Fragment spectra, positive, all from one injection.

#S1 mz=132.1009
58.064[89.6%](C3H8N+ (C3H6O2 lost)) 59.073[60.5%] 60.080[17.5%](C3H10N+ (C3H4O2 lost)) 73.028[28.9%](C3H5O2+ (C3H9N lost)) 77.038[14.6%] 79.056[4.2%] 107.047[20.8%] 132.101[100.0%](C6H14NO2+ precursor)
Assignment: C6H14NO2+; most likely C6H13NO2 as [M+H]+. No structure assigned. (p = 0.90). Retention time: 0.9 min.
Chance of each structure for C6H13NO2 [M+H]+: Beta-alanine betaine, C[N+](C)(C)CCC(=O)[O-], p=0.56 | not listed, p=0.44

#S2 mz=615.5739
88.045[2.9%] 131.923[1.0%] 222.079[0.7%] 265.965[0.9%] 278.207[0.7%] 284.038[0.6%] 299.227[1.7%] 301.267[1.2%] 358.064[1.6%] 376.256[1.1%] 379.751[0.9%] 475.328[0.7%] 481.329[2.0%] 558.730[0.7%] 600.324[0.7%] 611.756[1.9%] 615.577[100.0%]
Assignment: Unknown. Retention time: 3.7 min.

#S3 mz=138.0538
53.039[8.4%](C4H5+ (C3H3NO2 lost)) 53.998[4.0%](C2NO+ (C5H8O lost)) 55.935[14.5%] 56.966[4.1%] 65.040[5.6%](C5H5+ (C2H3NO2 lost)) 66.033[3.9%](C4H4N+ (C3H4O2 lost)) 67.057[3.8%] 78.033[23.7%](C5H4N+ (C2H4O2 lost)) 81.053[4.2%] 81.936[29.6%] 82.937[4.4%] 92.048[32.8%](C6H6N+ (CH2O2 lost)) 93.054[11.1%] 94.065[62.7%](C6H8N+ (CO2 lost)) 95.041[4.8%] 95.065[4.3%] 95.081[3.2%] 96.078[17.2%] 109.087[5.9%] 120.952[6.1%] 122.941[5.4%] 138.054[100.0%](C7H8NO2+ precursor)
Assignment: Composition C7H8NO2+; not identified further. (p = 1.00). Retention time: 0.7 min.

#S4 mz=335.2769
55.056[26.0%] 57.070[100.0%](C4H9+) 71.086[23.9%](C5H11+) 73.065[10.4%](C4H9O+) 81.066[16.5%] 85.103[10.8%] 89.061[39.8%] 97.101[8.7%](C7H13+)
Assignment: C18H39O5+; most likely C18H38O5 as [M+H]+. No structure assigned. Likely class: Organooxygen compounds. (p = 0.98). Retention time: 2.4 min.
Chance of each structure for C18H38O5 [M+H]+: 2-[2-[2-(2-decoxyethoxy)ethoxy]ethoxy]ethanol, CCCCCCCCCCOCCOCCOCCOCCO, p=0.46 | 2-[2-[2-[2-(3-methylnonoxy)ethoxy]ethoxy]ethoxy]ethanol, CCCCCCC(C)CCOCCOCCOCCOCCO, p=0.06 | not listed, p=0.48

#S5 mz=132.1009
58.064[100.0%](C3H8N+ (C3H6O2 lost)) 59.073[61.5%] 60.082[18.0%](C3H10N+ (C3H4O2 lost)) 73.028[16.9%](C3H5O2+ (C3H9N lost)) 77.039[6.3%] 107.047[19.7%] 132.102[67.2%](C6H14NO2+ precursor)
Assignment: C6H14NO2+; most likely C6H13NO2 as [M+H]+. No structure assigned. (p = 0.90). Retention time: 0.7 min.
Chance of each structure for C6H13NO2 [M+H]+: Beta-alanine betaine, C[N+](C)(C)CCC(=O)[O-], p=0.56 | not listed, p=0.44

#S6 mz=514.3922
57.070[52.1%](C4H9+) 69.033[6.9%](C4H5O+) 71.087[95.2%](C5H11+) 72.092[14.6%] 83.083[5.0%] 85.101[50.1%](C6H13+) 89.060[100.0%](C4H9O2+) 90.062[13.0%] 117.088[15.3%] 167.145[9.6%] 206.098[5.7%] 369.333[10.4%](C23H45O3+) 392.092[5.0%] 472.300[7.8%]
Assignment: C25H56NO9+; most likely C25H52O9 as [M+NH4]+. No structure assigned. Likely class: Organooxygen compounds. (p = 0.91). Retention time: 2.2 min.
Chance of each structure for C25H52O9 [M+NH4]+: CCCCCCCCCOCCOCCOCCOCCOCCOCCOCCOCCO, p=0.46 | CC(C)CCCCCCOCCOCCOCCOCCOCCOCCOCCOCCO (in silico), p=0.03 | not listed, p=0.51

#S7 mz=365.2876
57.069[100.0%](C4H9+) 59.050[35.8%](C3H7O+) 69.071[8.4%](C5H9+) 71.086[25.9%](C5H11+) 73.067[31.9%] 84.085[12.6%] 85.100[29.9%](C6H13+) 86.103[18.3%] 89.058[50.3%](C4H9O2+) 112.088[23.4%] 132.970[19.1%] 133.090[18.1%] 147.116[15.4%](C11H15+) 185.130[5.1%](C14H17+) 223.144[6.6%] 236.983[17.5%] 238.167[7.3%]
Assignment: C19H41O6+; most likely C19H40O6 as [M+H]+. No structure assigned. (p = 0.90). Retention time: 2.3 min.
Chance of each structure for C19H40O6 [M+H]+: 3,6,9,12,15-Pentaoxatetracosan-1-ol, CCCCCCCCCOCCOCCOCCOCCOCCO, p=0.46 | CCCCCCCC(C)OCCOCCOCCOCCOCCO, p=0.06 | CCCCCC(C)CCOCCOCCOCCOCCOCCO, p=0.05 | CCCCC(C)CCCOCCOCCOCCOCCOCCO, p=0.03 | not listed, p=0.40

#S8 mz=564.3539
87.045[6.4%](C4H7O2+) 89.059[100.0%](C4H9O2+) 90.060[12.0%] 111.040[4.4%] 133.085[24.4%](C6H13O3+)
Assignment: dodecaethylene glycol, OCCOCCOCCOCCOCCOCCOCCOCCOCCOCCOCCOCCO; C24H50O13, [M+NH4]+. No standard was run. (p = 0.93). Retention time: 1.1 min.
Chance of each structure for C24H50O13 [M+NH4]+: dodecaethylene glycol, OCCOCCOCCOCCOCCOCCOCCOCCOCCOCCOCCOCCO, p=0.93 | not listed, p=0.07

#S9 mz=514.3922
57.069[10.1%](C4H9+) 69.069[7.1%](C5H9+) 71.086[38.5%](C5H11+) 74.069[5.9%] 85.100[5.9%](C6H13+) 86.105[5.9%] 89.060[100.0%](C4H9O2+) 90.062[4.9%] 93.068[6.3%](C7H9+) 133.087[37.9%](C6H13O3+) 134.087[7.7%] 171.177[5.5%] 177.114[32.3%] 215.198[7.7%](C13H27O2+) 216.202[9.0%] 221.136[6.2%](C10H21O5+) 259.218[16.7%] 263.178[4.9%](C20H23+) 371.223[5.9%](C16H35O9+) 372.231[5.3%] 497.358[7.6%] 498.367[5.5%]
Assignment: Composition C25H56NO9+; not identified further. (p = 0.98). Retention time: 2.2 min.

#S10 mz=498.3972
71.085[10.3%](C5H11+) 89.059[10.3%](C4H9O2+) 117.091[5.8%](C6H13O2+) 133.087[6.4%](C6H13O3+) 135.099[3.8%] 155.178[2.3%](C11H23+) 177.105[3.2%] 221.133[4.7%] 243.223[6.4%] 265.161[2.4%] 287.253[6.4%] 327.201[8.6%](C14H31O8+) 341.211[7.7%] 350.287[2.4%](C18H40NO5+) 479.029[2.0%] 481.373[42.8%](C25H53O8+ (NH3 lost)) 482.373[14.0%] 498.398[100.0%](C25H56NO8+ precursor)
Assignment: C25H56NO8+; most likely C25H52O8 as [M+NH4]+. No structure assigned. Likely class: Organooxygen compounds. (p = 0.91). Retention time: 2.5 min.
Chance of each structure for C25H52O8 [M+NH4]+: CCCCCCCCCCCOCCOCCOCCOCCOCCOCCOCCO, p=0.47 | not listed, p=0.53

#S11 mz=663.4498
57.069[24.6%] 307.102[4.3%] 327.072[5.2%] 383.138[10.9%](C22H24O4P+) 439.203[40.5%](C26H32O4P+) 440.201[18.7%] 495.267[100.0%](C30H40O4P+) 496.267[45.0%] 497.267[10.2%] 551.329[12.4%](C34H48O4P+) 552.336[6.6%] 553.338[4.1%](C34H50O4P+)
Assignment: [M+H]+ of C42H63O4P. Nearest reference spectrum Tris(2,4-di-tert-butylphenyl)phosphate, CC(C)(C)c1ccc(OP(=O)(Oc2ccc(C(C)(C)C)cc2C(C)(C)C)Oc2ccc(C(C)(C)C)cc2C(C)(C)C)c(C(C)(C)C)c1; the fit is partial, so an isomer is as likely. Retention time: 3.8 min.

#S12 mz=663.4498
383.136[0.8%](C22H24O4P+) 439.192[0.6%] 495.264[5.3%](C30H40O4P+) 496.274[0.9%] 551.335[2.3%] 552.332[1.5%] 607.392[9.4%](C38H56O4P+ (C4H8 lost)) 608.391[4.2%] 609.390[0.9%] 663.456[100.0%](C42H64O4P+ precursor)
Assignment: [M+H]+, C42H63O4P, CC(C)(C)c1ccc(OP(=O)(Oc2ccc(C(C)(C)C)cc2C(C)(C)C)Oc2ccc(C(C)(C)C)cc2C(C)(C)C)c(C(C)(C)C)c1, Tris(2,4-di-tert-butylphenyl)phosphate [level 2] Regioisomers cannot be ruled out by MS2. Retention time: 3.8 min.

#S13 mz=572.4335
57.069[25.8%](C4H9+) 71.083[16.9%] 85.102[15.6%](C6H13+) 89.060[100.0%](C4H9O2+) 117.090[15.6%](C6H13O2+) 133.087[19.7%] 141.159[14.4%] 177.109[28.1%] 185.191[10.7%](C12H25O+) 221.135[15.3%] 229.213[26.5%](C14H29O2+) 230.218[13.1%] 266.187[7.3%] 276.755[7.1%] 327.194[5.5%] 328.203[6.7%] 397.248[6.8%] 415.253[19.6%](C18H39O10+) 555.407[18.0%](C28H59O10+ (NH3 lost)) 557.404[16.7%] 558.392[6.5%] 572.436[14.8%](C28H62NO10+ precursor)
Assignment: C28H62NO10+; most likely C28H58O10 as [M+NH4]+. No structure assigned. (p = 0.94). Retention time: 2.4 min.
Chance of each structure for C28H58O10 [M+NH4]+: CCCCCCCCCCOCCOCCOCCOCCOCCOCCOCCOCCOCCO, p=0.53 | CC(C)CCCCCCCOCCOCCOCCOCCOCCOCCOCCOCCOCCO, p=0.04 | not listed, p=0.43

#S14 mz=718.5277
55.054[5.0%](C4H7+) 57.068[24.8%](C4H9+) 58.070[11.3%] 71.087[19.9%](C5H11+) 72.086[4.4%] 73.066[22.5%](C4H9O+) 85.099[47.2%] 86.101[13.0%] 87.044[15.4%](C4H7O2+) 89.060[100.0%](C4H9O2+) 90.063[4.1%] 113.131[8.2%](C8H17+) 133.087[54.3%](C6H13O3+) 177.107[23.5%]
Assignment: C35H76NO13+; most likely C35H72O13 as [M+NH4]+. No structure assigned. Likely class: Organooxygen compounds. (p = 0.96). Retention time: 2.4 min.
Chance of each structure for C35H72O13 [M+NH4]+: CCCCCCCCCCCOCCOCCOCCOCCOCCOCCOCCOCCOCCOCCOCCOCCO, p=0.48 | not listed, p=0.52

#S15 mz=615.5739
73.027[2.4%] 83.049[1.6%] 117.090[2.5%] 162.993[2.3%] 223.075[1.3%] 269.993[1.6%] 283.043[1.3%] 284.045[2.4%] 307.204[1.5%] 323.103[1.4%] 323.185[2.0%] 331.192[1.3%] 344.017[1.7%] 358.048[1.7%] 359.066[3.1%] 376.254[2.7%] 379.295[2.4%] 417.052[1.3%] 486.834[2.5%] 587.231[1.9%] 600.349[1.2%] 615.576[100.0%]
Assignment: Not annotated. Retention time: 3.7 min.

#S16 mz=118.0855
58.065[2.1%](C3H8N+ (C2H4O2 lost)) 59.073[14.0%] 65.035[1.7%] 67.033[0.6%] 90.901[1.2%] 91.057[2.7%] 92.046[1.1%] 92.900[1.7%] 93.067[1.5%] 94.040[0.9%] 102.950[1.1%] 103.055[6.0%] 118.086[100.0%](C5H12NO2+ precursor)
Assignment: Composition C5H12NO2+; not identified further. Likely class: Carboxylic acids and derivatives. (p = 0.98). Retention time: 0.9 min.

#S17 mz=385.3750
324.325[100.0%](C21H42NO+ (C2H7NO lost)) 325.328[30.1%] 385.373[8.7%](C23H49N2O2+ precursor)
Assignment: C23H49N2O2+; most likely C23H48N2O2 as [M+H]+. No structure assigned. (p = 0.92). Retention time: 3.0 min.
Chance of each structure for C23H48N2O2 [M+H]+: N,N-dimethyl-3-(octadecanoylamino)propan-1-amine oxide, CCCCCCCCCCCCCCCCCC(=O)NCCC[N+](C)(C)[O-], p=0.21 | not listed, p=0.79

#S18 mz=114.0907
55.017[60.0%](C3H3O+ (C3H9N lost)) 55.053[100.0%](C4H7+ (C2H5NO lost)) 56.054[46.0%] 58.027[58.6%](C2H4NO+ (C4H8 lost)) 58.065[80.1%](C3H8N+ (C3H4O lost)) 59.071[30.2%] 60.938[11.6%] 69.070[68.8%](C5H9+ (CH3NO lost)) 70.060[19.9%] 73.025[6.7%] 80.056[10.2%] 84.081[25.4%](C5H10N+ (CH2O lost)) 86.057[26.4%] 89.905[18.4%] 96.079[42.8%](C6H10N+ (H2O lost)) 114.091[85.8%](C6H12NO+ precursor)
Assignment: Composition C6H12NO+; not identified further. (p = 0.98). Retention time: 1.0 min.

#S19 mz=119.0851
51.022[100.0%](C4H3+ (C5H8 lost)) 52.029[11.8%] 53.038[19.3%](C4H5+ (C5H6 lost)) 64.028[11.8%] 65.040[28.8%] 74.016[6.0%] 76.032[28.9%] 77.039[97.0%](C6H5+ (C3H6 lost)) 78.048[40.2%] 79.053[20.7%](C6H7+ (C3H4 lost)) 91.056[33.3%](C7H7+ (C2H4 lost)) 92.059[12.5%] 100.936[10.8%] 102.044[18.9%] 104.059[18.3%]
Assignment: Composition C9H11+; not identified further. (p = 0.99). Retention time: 2.2 min.

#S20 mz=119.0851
59.068[10.2%] 60.077[8.5%] 65.038[25.3%](C5H5+ (C4H6 lost)) 67.051[15.8%] 77.039[48.3%](C6H5+ (C3H6 lost)) 78.044[7.1%] 79.055[30.3%](C6H7+ (C3H4 lost)) 91.053[100.0%](C7H7+ (C2H4 lost)) 92.058[23.9%] 92.904[9.6%] 103.052[5.1%] 104.031[8.4%] 104.061[43.2%] 105.067[11.9%] 115.054[10.7%] 117.073[13.8%] 119.083[19.7%]
Assignment: Composition C9H11+; not identified further. (p = 1.00). Retention time: 2.2 min.

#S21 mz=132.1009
59.073[5.8%] 60.081[39.4%](C3H10N+ (C3H4O2 lost)) 73.029[100.0%](C3H5O2+ (C3H9N lost)) 91.031[7.1%] 92.050[8.2%] 107.086[7.3%] 132.103[76.0%](C6H14NO2+ precursor)
Assignment: Composition C6H14NO2+; not identified further. (p = 1.00). Retention time: 3.7 min.
Chance of each structure: (2-hydroxy-3-oxopropyl)-trimethylazanium, C[N+](C)(C)CC(O)C=O as [M]+, p=0.18 | Beta-alanine betaine, C[N+](C)(C)CCC(=O)[O-] as [M+H]+, p=0.14 | not listed, p=0.68

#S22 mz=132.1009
55.053[5.0%](C4H7+ (C2H7NO2 lost)) 58.065[7.2%](C3H8N+ (C3H6O2 lost)) 59.073[3.6%] 60.079[18.4%](C3H10N+ (C3H4O2 lost)) 65.037[2.5%](C5H5+ (CH9NO2 lost)) 67.051[4.8%] 73.028[9.4%](C3H5O2+ (C3H9N lost)) 79.054[0.8%](C6H7+ (2 H2O + NH3 lost)) 83.083[3.5%] 91.052[5.6%] 93.070[2.4%] 105.030[3.2%] 105.048[1.8%] 105.067[6.0%] 107.083[3.8%] 119.090[2.7%] 120.092[2.2%] 132.101[100.0%](C6H14NO2+ precursor)
Assignment: Composition C6H14NO2+; not identified further. (p = 1.00). Retention time: 1.8 min.
Chance of each structure: (2-hydroxy-3-oxopropyl)-trimethylazanium, C[N+](C)(C)CC(O)C=O as [M]+, p=0.09 | Beta-alanine betaine, C[N+](C)(C)CCC(=O)[O-] as [M+H]+, p=0.07 | not listed, p=0.84

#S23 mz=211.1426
56.967[5.4%] 67.044[5.6%] 67.053[4.8%] 70.066[100.0%](C4H8N+) 72.044[14.6%](C3H6NO+) 77.004[5.3%] 84.081[8.0%] 98.058[9.4%](C5H8NO+) 111.091[5.2%] 114.090[6.5%](C6H12NO+ (C5H7NO lost)) 118.069[4.5%] 138.133[5.6%] 154.072[11.7%]
Assignment: C11H18N2O2, [M+H]+: Cyclo(proline-leucine) or an isomer (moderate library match). C1(CC(C)C)NC(=O)C2CCCN2C1=O. Retention time: 1.2 min.

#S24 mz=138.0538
51.022[32.3%](C4H3+ (C3H5NO2 lost)) 52.029[62.5%] 52.937[13.0%] 53.036[8.5%] 55.934[60.9%] 58.065[11.0%] 60.985[8.2%] 65.039[100.0%](C5H5+ (C2H3NO2 lost)) 66.034[54.3%](C4H4N+ (C3H4O2 lost)) 66.044[27.6%] 67.058[12.7%] 77.036[24.8%] 78.031[38.7%] 79.040[24.3%] 80.048[9.2%](C5H6N+ (C2H2O2 lost)) 81.936[38.3%] 83.036[10.6%] 83.933[7.0%] 91.054[17.2%] 92.049[24.8%](C6H6N+ (CH2O2 lost)) 93.055[20.8%] 94.064[34.7%](C6H8N+ (CO2 lost))
Assignment: Composition C7H8NO2+; not identified further. (p = 1.00). Retention time: 0.7 min.

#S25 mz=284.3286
57.070[2.0%](C4H9+) 58.065[1.4%](C3H8N+) 60.081[17.5%](C3H10N+) 62.060[1.5%] 69.071[1.3%](C5H9+) 71.085[2.1%](C5H11+) 85.099[1.5%] 158.110[1.6%] 284.329[100.0%](C19H42N+ precursor)
Assignment: C19H42N+; most likely C19H42N as [M]+. No structure assigned. Likely class: Organonitrogen compounds. (p = 0.99). Retention time: 3.0 min.
Chance of each structure for C19H42N [M]+: cetrimonium, CCCCCCCCCCCCCCCC[N+](C)(C)C, p=0.17 | not listed, p=0.83

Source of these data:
Sample origin: Antarctic bacteria
Instrument: Agilent QTOF
Study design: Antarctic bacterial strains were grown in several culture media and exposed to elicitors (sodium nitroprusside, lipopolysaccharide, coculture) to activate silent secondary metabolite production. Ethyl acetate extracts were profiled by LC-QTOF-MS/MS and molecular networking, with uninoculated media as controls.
Treatment: sodium nitroprusside (SNP)
Medium: SCA
Title: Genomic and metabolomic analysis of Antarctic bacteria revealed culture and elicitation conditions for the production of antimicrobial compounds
